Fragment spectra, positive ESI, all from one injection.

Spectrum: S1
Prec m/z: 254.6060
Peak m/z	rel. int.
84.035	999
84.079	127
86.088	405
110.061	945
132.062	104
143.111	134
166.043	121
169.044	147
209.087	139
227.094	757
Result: Unassigned. RT = 1.9 min

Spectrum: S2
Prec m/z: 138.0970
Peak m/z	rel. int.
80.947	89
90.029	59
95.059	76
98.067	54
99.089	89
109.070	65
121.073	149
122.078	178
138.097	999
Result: No confident match or formula. RT = 9.5 min

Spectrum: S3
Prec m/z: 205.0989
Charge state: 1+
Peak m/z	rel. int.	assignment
115.055	74	C9H7+ (loss of C2H6N2O2)
118.066	296	C8H8N+ from *c1c[nH]c2ccccc12
132.082	104	C9H10N+ from *Cc1c[nH]c2ccccc12
143.073	129
144.081	172	C10H10N+ (loss of CH3NO2)
146.061	489	C9H8NO+ (loss of C2H5NO)
159.093	107	C10H11N2+ tryptophan immonium
170.061	70	C11H8NO+ (loss of H2O + NH3)
188.072	999	C11H10NO2+ (loss of NH3)
189.076	95
Result: Level 2: Tryptophan | C11H12N2O2 | [M+H]+ | C(N)(Cc1c[nH]c2ccccc12)C(=O)O. RT = 0.8 min

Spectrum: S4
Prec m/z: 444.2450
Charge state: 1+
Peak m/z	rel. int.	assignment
86.096	84	C5H12N+
130.049	62	C5H8NO3+
147.076	129	C5H11N2O3+
173.127	95	C8H17N2O2+
244.129	999	C10H18N3O4+
245.132	104
263.106	117
442.270	31
Result: C19H34N5O7+; most likely C19H33N5O7 as [M+H]+. No structure assigned. Estimated probability 0.97. RT = 1.3 min.
Possible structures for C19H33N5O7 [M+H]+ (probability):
  13% CCC(C)C(NC(=O)C(N)CO)C(=O)N1CCCC1C(=O)NC(CCC(N)=O)C(=O)O (in silico)
  6% CC(C)CC(NC(=O)C(N)CO)C(=O)N1CCCC1C(=O)NC(CCC(N)=O)C(=O)O (in silico)
  81% not listed

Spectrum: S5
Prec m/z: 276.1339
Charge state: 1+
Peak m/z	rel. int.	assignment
84.044	165	C4H6NO+ (loss of C10H12N2O2)
86.094	80
120.080	971	C8H10N+ (loss of C6H8N2O3)
130.063	430	C9H8N+ (loss of C5H10N2O3)
131.068	171
186.090	76	C12H12NO+ (loss of C2H6N2O2)
231.113	532	C13H15N2O2+ (loss of CH3NO)
232.117	148
259.108	999	C14H15N2O3+ (loss of NH3)
260.114	90
Result: Composition C14H18N3O3+; not identified further. Estimated probability 1.00. RT = 1.7 min.
Possible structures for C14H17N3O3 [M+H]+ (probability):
  30% Cyclo(S-Phe-S-Gln), NC(=O)CCC1NC(=O)C(Cc2ccccc2)NC1=O
  70% not listed

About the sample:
Species named by the depositors: Escherichia coli
Acquired on: maXis 4G
Preparation in this study: Culture supernatants from TSB overnight cultures at 37 C, solid-phase extraction (Oasis HLB, methanol elution); reverse-phase C18 UHPLC, positive-mode qTOF MS/MS (Bruker), 13 min gradient.
Run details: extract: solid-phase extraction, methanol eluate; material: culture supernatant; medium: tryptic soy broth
Study: AMG Bloom Attack
Repository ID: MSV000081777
